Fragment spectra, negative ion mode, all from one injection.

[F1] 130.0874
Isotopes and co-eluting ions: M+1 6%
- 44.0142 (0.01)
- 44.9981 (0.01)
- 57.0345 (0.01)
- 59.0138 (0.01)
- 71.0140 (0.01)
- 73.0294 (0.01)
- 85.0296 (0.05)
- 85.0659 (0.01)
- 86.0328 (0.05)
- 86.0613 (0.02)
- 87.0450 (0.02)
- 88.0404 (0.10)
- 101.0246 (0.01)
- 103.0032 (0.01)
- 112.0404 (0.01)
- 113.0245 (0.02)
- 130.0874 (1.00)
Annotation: The ion is C6H12NO2-. Class: Carboxylic acids and derivatives. Possibly formed in the source. Estimated probability 1.00. Eluted at 75 s. Energy setting: 30.
Annotated peaks: 44.0142 = CH2NO- (loss of C5H10O); 44.9981 = CHO2- (loss of C5H11N); 57.0345 = C3H5O- (loss of C3H7NO); 59.0138 = C2H3O2- (loss of C4H9N); 71.0140 = C3H3O2- (loss of C3H9N); 73.0294 = C3H5O2- (loss of C3H7N); 85.0296 = C4H5O2- (loss of C2H7N); 85.0659 = C5H9O- (loss of CH3NO); 86.0613 = C4H8NO- (loss of C2H4O); 87.0450 = C4H7O2- (loss of C2H5N); 88.0404 = C3H6NO2- (loss of C3H6); 130.0874 = precursor

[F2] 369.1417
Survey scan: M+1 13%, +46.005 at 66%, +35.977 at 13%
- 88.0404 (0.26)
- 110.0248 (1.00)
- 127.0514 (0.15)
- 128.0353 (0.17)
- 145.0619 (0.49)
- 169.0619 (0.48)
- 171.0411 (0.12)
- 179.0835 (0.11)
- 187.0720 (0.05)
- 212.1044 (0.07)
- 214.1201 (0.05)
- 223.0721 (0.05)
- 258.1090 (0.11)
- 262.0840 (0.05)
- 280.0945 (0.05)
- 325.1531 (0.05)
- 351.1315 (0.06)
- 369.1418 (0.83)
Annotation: C15H21N4O7-; most likely C15H22N4O7 as [M-H]-. No structure assigned. Class: Carboxylic acids and derivatives. Estimated probability 0.99. Eluted at 76 s. Energy setting: 30.
Annotated peaks: 88.0404 = C3H6NO2-; 110.0248 = C5H4NO2-; 127.0514 = C5H7N2O2-; 128.0353 = C5H6NO3-; 145.0619 = C5H9N2O3-; 169.0619 = C7H9N2O3-; 171.0411 = C6H7N2O4- (loss of C9H14N2O3); 179.0835 = C9H11N2O2- (loss of C6H10N2O5); 187.0720 = C7H11N2O4- (loss of C8H10N2O3); 212.1044 = C9H14N3O3- (loss of C6H7NO4); 214.1201 = C9H16N3O3- (loss of C6H5NO4); 223.0721 = C10H11N2O4- (loss of C5H10N2O3); 258.1090 = C10H16N3O5- (loss of C5H5NO2); 262.0840 = C12H12N3O4- (loss of C3H9NO3); 280.0945 = C12H14N3O5- (loss of C3H7NO2); 351.1315 = C15H19N4O6- (loss of H2O); 369.1418 = precursor

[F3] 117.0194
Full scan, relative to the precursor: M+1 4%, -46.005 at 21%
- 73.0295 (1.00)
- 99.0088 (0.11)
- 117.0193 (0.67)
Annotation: The ion is C4H5O4-. Estimated probability 1.00. Eluted at 76 s. Energy setting: 30.
Annotated peaks: 73.0295 = C3H5O2- (loss of CO2); 99.0088 = C4H3O3- (loss of H2O); 117.0193 = precursor

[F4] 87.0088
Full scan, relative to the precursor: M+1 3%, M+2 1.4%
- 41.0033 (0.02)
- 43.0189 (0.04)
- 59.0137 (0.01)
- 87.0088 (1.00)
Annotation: The ion is C3H3O3-. Possibly formed in the source. Estimated probability 1.00. Eluted at 76 s. Energy setting: 30.
Annotated peaks: 41.0033 = C2HO- (loss of CH2O2); 43.0189 = C2H3O- (loss of CO2); 59.0137 = C2H3O2- (loss of CO); 87.0088 = precursor

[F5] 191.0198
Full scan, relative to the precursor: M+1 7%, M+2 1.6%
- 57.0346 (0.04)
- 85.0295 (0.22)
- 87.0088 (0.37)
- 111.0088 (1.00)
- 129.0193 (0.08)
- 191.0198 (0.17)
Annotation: [M-H]- of Citric acid (C6H8O7); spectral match. O=C(O)CC(O)(CC(=O)O)C(=O)O. Eluted at 77 s. Energy setting: 30.
Annotated peaks: 57.0346 = C3H5O- (loss of C3H2O6); 85.0295 = C4H5O2- (loss of C2H2O5); 87.0088 = C3H3O3- (loss of C3H4O4); 111.0088 = C5H3O3- (loss of CH4O4); 129.0193 = C5H5O4- (loss of CH2O3); 191.0198 = precursor

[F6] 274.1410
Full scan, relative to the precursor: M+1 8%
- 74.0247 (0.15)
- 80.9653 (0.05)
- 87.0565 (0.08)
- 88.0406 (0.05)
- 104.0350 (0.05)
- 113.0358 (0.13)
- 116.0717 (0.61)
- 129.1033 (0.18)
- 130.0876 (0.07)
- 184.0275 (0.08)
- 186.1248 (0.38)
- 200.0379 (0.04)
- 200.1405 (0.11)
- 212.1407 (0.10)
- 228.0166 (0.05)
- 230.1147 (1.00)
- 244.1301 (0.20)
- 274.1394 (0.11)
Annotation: C11H20N3O5-; most likely C11H21N3O5 as [M-H]-. No structure assigned. Estimated probability 0.98. Eluted at 77 s. Energy setting: 30.
Annotated peaks: 74.0247 = C2H4NO2-; 87.0565 = C3H7N2O- (loss of C8H13NO4); 88.0406 = C3H6NO2- (loss of C8H14N2O3); 104.0350 = C3H6NO3- (loss of C8H14N2O2); 113.0358 = C4H5N2O2- (loss of C7H15NO3); 116.0717 = C5H10NO2- (loss of C6H10N2O3); 129.1033 = C6H13N2O- (loss of C5H7NO4); 130.0876 = C6H12NO2- (loss of C5H8N2O3); 186.1248 = C8H16N3O2- (loss of C3H4O3); 200.1405 = C9H18N3O2- (loss of C2H2O3); 212.1407 = C10H18N3O2- (loss of CH2O3); 230.1147 = C9H16N3O4- (loss of C2H4O); 244.1301 = C10H18N3O4- (loss of CH2O); 274.1394 = precursor
Structure candidates for C11H21N3O5 [M-H]-, most likely first: Thr-Gly-Val, CC(C)C(NC(=O)CNC(=O)C(N)C(C)O)C(=O)O, p=0.45; not listed, p=0.55

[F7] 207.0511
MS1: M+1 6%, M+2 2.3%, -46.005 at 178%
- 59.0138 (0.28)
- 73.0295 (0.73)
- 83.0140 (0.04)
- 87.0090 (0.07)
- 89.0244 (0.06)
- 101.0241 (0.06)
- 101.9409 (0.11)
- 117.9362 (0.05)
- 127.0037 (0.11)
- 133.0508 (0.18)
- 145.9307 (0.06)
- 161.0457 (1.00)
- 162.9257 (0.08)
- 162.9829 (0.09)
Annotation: The ion is C7H11O7-. Estimated probability 1.00. Eluted at 77 s. Energy setting: 30.
Annotated peaks: 59.0138 = C2H3O2- (loss of C5H8O5); 73.0295 = C3H5O2- (loss of C4H6O5); 83.0140 = C4H3O2- (loss of C3H8O5); 87.0090 = C3H3O3- (loss of C4H8O4); 89.0244 = C3H5O3- (loss of C4H6O4); 101.0241 = C4H5O3- (loss of C3H6O4); 127.0037 = C5H3O4- (loss of C2H8O3); 133.0508 = C5H9O4- (loss of C2H2O3); 161.0457 = C6H9O5- (loss of CH2O2)

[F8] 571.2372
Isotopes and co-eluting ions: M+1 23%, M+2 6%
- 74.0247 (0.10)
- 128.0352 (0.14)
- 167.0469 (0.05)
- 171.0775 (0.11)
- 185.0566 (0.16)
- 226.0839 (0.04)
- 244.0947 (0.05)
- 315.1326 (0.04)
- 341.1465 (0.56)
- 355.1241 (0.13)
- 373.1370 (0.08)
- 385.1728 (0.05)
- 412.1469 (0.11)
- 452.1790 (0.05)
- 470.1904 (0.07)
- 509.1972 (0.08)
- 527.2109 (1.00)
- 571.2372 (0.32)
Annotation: C23H35N6O11-; most likely C23H36N6O11 as [M-H]-. No structure assigned. Estimated probability 0.99. Eluted at 77 s. Energy setting: 30.
Annotated peaks: 74.0247 = C2H4NO2-; 128.0352 = C5H6NO3-; 167.0469 = C7H7N2O3-; 171.0775 = C7H11N2O3-; 185.0566 = C7H9N2O4-; 226.0839 = C9H12N3O4-; 244.0947 = C9H14N3O5-; 341.1465 = C14H21N4O6-; 355.1241 = C13H23O11-; 373.1370 = C14H21N4O8- (loss of C9H14N2O3); 385.1728 = C16H25N4O7- (loss of C7H10N2O4); 412.1469 = C16H22N5O8- (loss of C7H13NO3); 452.1790 = C19H26N5O8- (loss of C4H9NO3); 527.2109 = C21H31N6O10- (loss of C2H4O); 571.2372 = precursor

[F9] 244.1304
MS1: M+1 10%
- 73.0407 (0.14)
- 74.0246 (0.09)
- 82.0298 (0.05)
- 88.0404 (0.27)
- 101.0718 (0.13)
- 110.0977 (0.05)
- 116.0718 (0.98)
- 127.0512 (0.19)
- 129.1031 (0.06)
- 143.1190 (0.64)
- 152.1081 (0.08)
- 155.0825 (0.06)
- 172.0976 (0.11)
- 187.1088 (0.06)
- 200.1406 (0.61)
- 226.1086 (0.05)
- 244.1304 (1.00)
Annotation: The ion is C10H18N3O4-. Class: Carboxylic acids and derivatives. Estimated probability 1.00. Eluted at 77 s. Energy setting: 30.
Annotated peaks: 73.0407 = C2H5N2O- (loss of C8H13NO3); 74.0246 = C2H4NO2- (loss of C8H14N2O2); 82.0298 = C4H4NO- (loss of C6H14N2O3); 88.0404 = C3H6NO2- (loss of C7H12N2O2); 101.0718 = C4H9N2O- (loss of C6H9NO3); 110.0977 = C7H12N- (loss of C3H6N2O4); 116.0718 = C5H10NO2- (loss of C5H8N2O2); 127.0512 = C5H7N2O2- (loss of C5H11NO2); 129.1031 = C6H13N2O- (loss of C4H5NO3); 143.1190 = C7H15N2O- (loss of C3H3NO3); 152.1081 = C9H14NO- (loss of CH4N2O3); 155.0825 = C7H11N2O2- (loss of C3H7NO2); 172.0976 = C8H14NO3- (loss of C2H4N2O); 187.1088 = C8H15N2O3- (loss of C2H3NO); 200.1406 = C9H18N3O2- (loss of CO2); 244.1304 = precursor

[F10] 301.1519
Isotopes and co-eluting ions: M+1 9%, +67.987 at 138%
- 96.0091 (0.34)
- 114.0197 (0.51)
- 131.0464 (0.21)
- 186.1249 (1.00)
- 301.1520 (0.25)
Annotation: The ion is C12H21N4O5-. Estimated probability 1.00. Eluted at 78 s. Energy setting: 30.
Annotated peaks: 96.0091 = C4H2NO2-; 114.0197 = C4H4NO3- (loss of C8H17N3O2); 131.0464 = C4H7N2O3- (loss of C8H14N2O2); 186.1249 = C8H16N3O2- (loss of C4H5NO3); 301.1520 = precursor

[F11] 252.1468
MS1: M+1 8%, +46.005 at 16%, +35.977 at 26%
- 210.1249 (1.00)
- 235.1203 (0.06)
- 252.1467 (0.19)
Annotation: The ion is C11H18N5O2-. Class: Carboxylic acids and derivatives. Estimated probability 1.00. Eluted at 78 s. Energy setting: 30.
Annotated peaks: 210.1249 = C10H16N3O2- (loss of CH2N2); 235.1203 = C11H15N4O2- (loss of NH3); 252.1467 = precursor

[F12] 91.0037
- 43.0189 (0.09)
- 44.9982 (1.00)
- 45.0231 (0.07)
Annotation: The ion is C2H3O4-. This ion alone may not settle the call. Estimated probability 0.98. Eluted at 78 s. Energy setting: 30.
Annotated peaks: 44.9982 = CHO2- (loss of CH2O2)

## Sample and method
Organism: Lacticaseibacillus casei
MS platform: Thermo Orbitrap Exploris 120
Sample: dose: 1.5 mM; genotype: wild type; material: bacterial cells; treatment: hydrogen peroxide oxidative stress; method: negative ion mode, reversed phase; medium: MRS; time: 2 hours
Study: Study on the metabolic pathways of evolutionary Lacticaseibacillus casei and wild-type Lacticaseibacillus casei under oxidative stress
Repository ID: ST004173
